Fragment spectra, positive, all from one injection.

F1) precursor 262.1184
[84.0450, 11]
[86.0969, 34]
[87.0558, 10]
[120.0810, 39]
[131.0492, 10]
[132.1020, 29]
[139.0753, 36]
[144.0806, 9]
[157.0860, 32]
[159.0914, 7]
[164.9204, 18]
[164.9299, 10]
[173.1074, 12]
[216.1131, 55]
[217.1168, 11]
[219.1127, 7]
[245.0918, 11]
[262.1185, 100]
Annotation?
Likely formula C13H15N3O3 ([M+H]+, ion C13H16N3O3+). Retention 71 s.
Assigned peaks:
262.1185 = precursor
245.0918 = C13H13N2O3+ (loss of NH3)
219.1127 = C12H15N2O2+ (loss of HNCO)
216.1131 = C12H14N3O+ (loss of CH2O2)
173.1074 = C11H13N2+ (loss of C2H3NO3)
157.0860 = C8H13O3+ (loss of C5H3N3)
144.0806 = C10H10N+ (loss of C3H6N2O3)
139.0753 = C8H11O2+ (loss of C5H5N3O)
131.0492 = C9H7O+ (loss of C4H9N3O2)
120.0810 = C8H10N+ (loss of C5H6N2O3)
87.0558 = C3H7N2O+ (loss of C10H9NO2)
86.0969 = C5H12N+ (loss of C8H4N2O3)
84.0450 = C4H6NO+ (loss of C9H10N2O2)

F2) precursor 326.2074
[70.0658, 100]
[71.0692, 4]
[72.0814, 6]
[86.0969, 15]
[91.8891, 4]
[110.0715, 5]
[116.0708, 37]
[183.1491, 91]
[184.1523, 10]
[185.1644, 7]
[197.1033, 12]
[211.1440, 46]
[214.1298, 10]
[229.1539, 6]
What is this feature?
Likely formula C16H27N3O4 ([M+H]+, ion C16H28N3O4+). Class: Carboxylic acids and derivatives. Retention 126 s.
Assigned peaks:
211.1440 = C11H19N2O2+ (loss of C5H9NO2)
185.1644 = C10H21N2O+ (loss of C6H7NO3)
183.1491 = C10H19N2O+ (loss of C6H9NO3)
116.0708 = C5H10NO2+
110.0715 = C5H8N3+
86.0969 = C5H12N+
72.0814 = C4H10N+
70.0658 = C4H8N+
Structure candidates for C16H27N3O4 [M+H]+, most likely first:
21% Pro-Leu-Pro, CC(C)CC(NC(=O)C1CCCN1)C(=O)N1CCCC1C(=O)O
18% Pro-Ile-Pro, CCC(C)C(NC(=O)C1CCCN1)C(=O)N1CCCC1C(=O)O
61% other

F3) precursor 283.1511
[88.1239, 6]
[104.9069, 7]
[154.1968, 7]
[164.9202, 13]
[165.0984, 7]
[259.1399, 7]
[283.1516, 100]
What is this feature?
Unknown. Retention 89 s.

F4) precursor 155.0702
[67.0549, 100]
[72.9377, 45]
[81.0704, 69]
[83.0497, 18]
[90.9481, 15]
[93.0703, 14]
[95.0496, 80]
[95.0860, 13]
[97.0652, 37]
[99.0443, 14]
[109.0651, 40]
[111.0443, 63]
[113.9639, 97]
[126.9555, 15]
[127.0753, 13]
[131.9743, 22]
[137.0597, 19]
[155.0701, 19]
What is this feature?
Ion formula C8H11O3+; adduct and structure open. Retention 82 s.
Assigned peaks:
155.0701 = precursor
137.0597 = C8H9O2+ (loss of H2O)
127.0753 = C7H11O2+ (loss of CO)
111.0443 = C6H7O2+ (loss of C2H4O)
109.0651 = C7H9O+ (loss of CH2O2)
99.0443 = C5H7O2+ (loss of C3H4O)
97.0652 = C6H9O+ (loss of C2H2O2)
95.0496 = C6H7O+ (loss of C2H4O2)
93.0703 = C7H9+ (loss of CH2O3)
83.0497 = C5H7O+ (loss of C3H4O2)
81.0704 = C6H9+ (loss of C2H2O3)
67.0549 = C5H7+ (loss of C3H4O3)

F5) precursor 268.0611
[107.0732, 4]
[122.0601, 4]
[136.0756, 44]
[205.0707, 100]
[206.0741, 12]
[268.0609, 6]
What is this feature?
[M+H]+ of C10H12F3NO2S; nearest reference Cc1c(OCC(F)(F)F)ccnc1CS(C)=O, or a close isomer. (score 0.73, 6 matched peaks). Retention 109 s.
Assigned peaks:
268.0609 = precursor
205.0707 = C9H10F3NO+•
136.0756 = C8H10NO+ (loss of C2H3F3OS)
122.0601 = C7H8NO+ (loss of C3H5F3OS)

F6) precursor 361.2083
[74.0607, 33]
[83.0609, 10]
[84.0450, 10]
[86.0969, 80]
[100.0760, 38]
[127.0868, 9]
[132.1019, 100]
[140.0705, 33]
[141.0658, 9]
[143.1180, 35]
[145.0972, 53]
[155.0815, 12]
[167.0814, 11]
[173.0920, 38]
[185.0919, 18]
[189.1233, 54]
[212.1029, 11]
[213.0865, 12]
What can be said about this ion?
Likely formula C15H28N4O6 ([M+H]+, ion C15H29N4O6+). Class: Polypeptides. Retention 70 s.
Assigned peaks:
213.0865 = C9H13N2O4+ (loss of C6H16N2O2)
212.1029 = C9H14N3O3+ (loss of C6H15NO3)
189.1233 = C8H17N2O3+ (loss of C7H12N2O3)
185.0919 = C8H13N2O3+ (loss of C7H16N2O3)
173.0920 = C7H13N2O3+ (loss of C8H16N2O3)
167.0814 = C8H11N2O2+ (loss of C7H18N2O4)
155.0815 = C7H11N2O2+
145.0972 = C6H13N2O2+
143.1180 = C7H15N2O+
141.0658 = C6H9N2O2+
140.0705 = C7H10NO2+
132.1019 = C6H14NO2+
127.0868 = C6H11N2O+
100.0760 = C5H10NO+
86.0969 = C5H12N+
84.0450 = C4H6NO+
83.0609 = C4H7N2+
74.0607 = C3H8NO+
Structure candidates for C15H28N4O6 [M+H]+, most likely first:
10% CC(C)CC(NC(=O)CNC(=O)C(NC(=O)C(C)N)C(C)O)C(=O)O (in silico)
90% other

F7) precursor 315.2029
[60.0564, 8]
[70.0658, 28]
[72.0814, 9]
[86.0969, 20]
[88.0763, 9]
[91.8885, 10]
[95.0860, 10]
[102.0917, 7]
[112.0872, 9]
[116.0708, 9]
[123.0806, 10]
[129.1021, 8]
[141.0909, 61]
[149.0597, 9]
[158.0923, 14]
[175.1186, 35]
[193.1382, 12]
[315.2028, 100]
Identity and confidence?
Likely formula C14H26N4O4 ([M+H]+, ion C14H27N4O4+). Class: Carboxylic acids and derivatives. Retention 138 s.
Assigned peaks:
315.2028 = precursor
175.1186 = C6H15N4O2+ (loss of C8H12O2)
158.0923 = C6H12N3O2+ (loss of C8H15NO2)
149.0597 = C9H9O2+ (loss of C5H18N4O2)
141.0909 = C8H13O2+ (loss of C6H14N4O2)
129.1021 = C6H13N2O+ (loss of C8H14N2O3)
123.0806 = C8H11O+ (loss of C6H16N4O3)
116.0708 = C5H10NO2+ (loss of C9H17N3O2)
112.0872 = C5H10N3+
102.0917 = C5H12NO+
95.0860 = C7H11+
88.0763 = C4H10NO+
86.0969 = C5H12N+
72.0814 = C4H10N+
70.0658 = C4H8N+
Structure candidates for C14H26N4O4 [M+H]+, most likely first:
17% CCCCC(=O)CCC(=O)NC(CCCNC(=N)N)C(=O)O (in silico)
83% other

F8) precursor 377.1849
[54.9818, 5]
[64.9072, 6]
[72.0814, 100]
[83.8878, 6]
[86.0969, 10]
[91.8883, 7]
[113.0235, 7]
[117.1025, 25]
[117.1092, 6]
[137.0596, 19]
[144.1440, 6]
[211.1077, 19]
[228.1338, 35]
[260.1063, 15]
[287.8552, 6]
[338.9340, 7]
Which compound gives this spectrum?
Likely formula C15H28N4O5S ([M+H]+, ion C15H29N4O5S+). Class: Polypeptides. Retention 71 s.
Assigned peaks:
260.1063 = C10H18N3O3S+ (loss of C5H11NO2)
228.1338 = C10H18N3O3+ (loss of C5H11NO2S)
211.1077 = C10H15N2O3+ (loss of C5H14N2O2S)
137.0596 = C8H9O2+
117.1025 = C5H13N2O+
113.0235 = C5H5O3+
86.0969 = C5H12N+
72.0814 = C4H10N+
Structure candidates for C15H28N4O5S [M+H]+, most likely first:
53% Val-Gln-Met, CSCCC(NC(=O)C(CCC(N)=O)NC(=O)C(N)C(C)C)C(=O)O
47% other

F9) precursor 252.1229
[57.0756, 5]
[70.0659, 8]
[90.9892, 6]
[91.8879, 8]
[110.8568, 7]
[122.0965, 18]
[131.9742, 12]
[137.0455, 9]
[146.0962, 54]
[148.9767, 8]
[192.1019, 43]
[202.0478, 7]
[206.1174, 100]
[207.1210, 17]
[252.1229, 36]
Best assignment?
Likely formula C13H17NO4 ([M+H]+, ion C13H18NO4+). Class: Carboxylic acids and derivatives. Retention 88 s.
Assigned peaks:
252.1229 = precursor
206.1174 = C12H16NO2+ (loss of CH2O2)
192.1019 = C11H14NO2+ (loss of C2H4O2)
146.0962 = C10H12N+ (loss of C3H6O4)
122.0965 = C8H12N+ (loss of C5H6O4)
70.0659 = C4H8N+ (loss of C9H10O4)
Structure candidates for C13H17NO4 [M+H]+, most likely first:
10% COC(=O)C(C)NC(Cc1ccccc1)C(=O)O (in silico)
8% 1-methyl hydrogen 3-phenyl-2(s),2'(s)-iminodipropionate, COC(=O)C(Cc1ccccc1)NC(C)C(=O)O
4% CC(CC(=O)O)NC(Cc1ccccc1)C(=O)O (in silico)
78% other

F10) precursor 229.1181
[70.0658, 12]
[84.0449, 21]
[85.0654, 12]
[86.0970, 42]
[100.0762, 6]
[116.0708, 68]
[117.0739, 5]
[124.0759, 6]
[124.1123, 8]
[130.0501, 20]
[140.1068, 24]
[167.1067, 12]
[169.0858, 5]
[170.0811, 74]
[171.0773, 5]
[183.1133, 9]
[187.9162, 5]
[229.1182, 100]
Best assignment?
Likely formula C10H16N2O4 ([M+H]+, ion C10H17N2O4+). Retention 74 s.
Assigned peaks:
229.1182 = precursor
183.1133 = C9H15N2O2+ (loss of CH2O2)
171.0773 = C7H11N2O3+ (loss of C3H6O)
170.0811 = C8H12NO3+ (loss of C2H5NO)
169.0858 = C9H13O3+ (loss of CH4N2O)
140.1068 = C8H14NO+ (loss of C2H3NO3)
130.0501 = C5H8NO3+ (loss of C5H9NO)
124.1123 = C8H14N+ (loss of C2H3NO4)
124.0759 = C7H10NO+ (loss of C3H7NO3)
116.0708 = C5H10NO2+ (loss of C5H7NO2)
100.0762 = C5H10NO+ (loss of C5H7NO3)
86.0970 = C5H12N+ (loss of C5H5NO4)
85.0654 = C5H9O+ (loss of C5H8N2O3)
84.0449 = C4H6NO+ (loss of C6H11NO3)
70.0658 = C4H8N+ (loss of C6H9NO4)

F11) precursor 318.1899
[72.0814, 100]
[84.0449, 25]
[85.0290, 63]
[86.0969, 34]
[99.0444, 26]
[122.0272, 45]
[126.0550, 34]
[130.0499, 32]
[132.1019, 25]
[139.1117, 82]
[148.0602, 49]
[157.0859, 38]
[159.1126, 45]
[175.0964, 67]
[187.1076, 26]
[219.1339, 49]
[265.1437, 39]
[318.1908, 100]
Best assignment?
Lipid: CAR 8:1;O2 (C15H27NO6, [M+H]+). Only the carbons, unsaturation and extra oxygens of the chain are known. Retention 137 s.
Assigned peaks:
318.1908 = precursor
265.1437 = C15H21O4+ (loss of 2 H2O + NH3)
175.0964 = C8H15O4+ (loss of C7H13NO2)
157.0859 = C8H13O3+ (loss of C7H15NO3)
148.0602 = C5H10NO4+ (loss of C10H18O2)
139.1117 = C9H15O+ (loss of C6H13NO5)
132.1019 = C6H14NO2+ (loss of C9H14O4)
130.0499 = C5H8NO3+ (loss of C10H20O3)
126.0550 = C6H8NO2+ (loss of C9H20O4)
99.0444 = C5H7O2+
86.0969 = C5H12N+
85.0290 = C4H5O2+
84.0449 = C4H6NO+
72.0814 = C4H10N+

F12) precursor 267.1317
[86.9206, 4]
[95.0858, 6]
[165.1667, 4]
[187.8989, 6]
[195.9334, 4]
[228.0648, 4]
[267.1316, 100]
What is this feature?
No confident match or formula. Retention 93 s.

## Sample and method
Species: Homo sapiens
Instrument: Q Exactive
Study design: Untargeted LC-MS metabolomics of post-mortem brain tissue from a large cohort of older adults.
Sample metadata: material: brain tissue
Data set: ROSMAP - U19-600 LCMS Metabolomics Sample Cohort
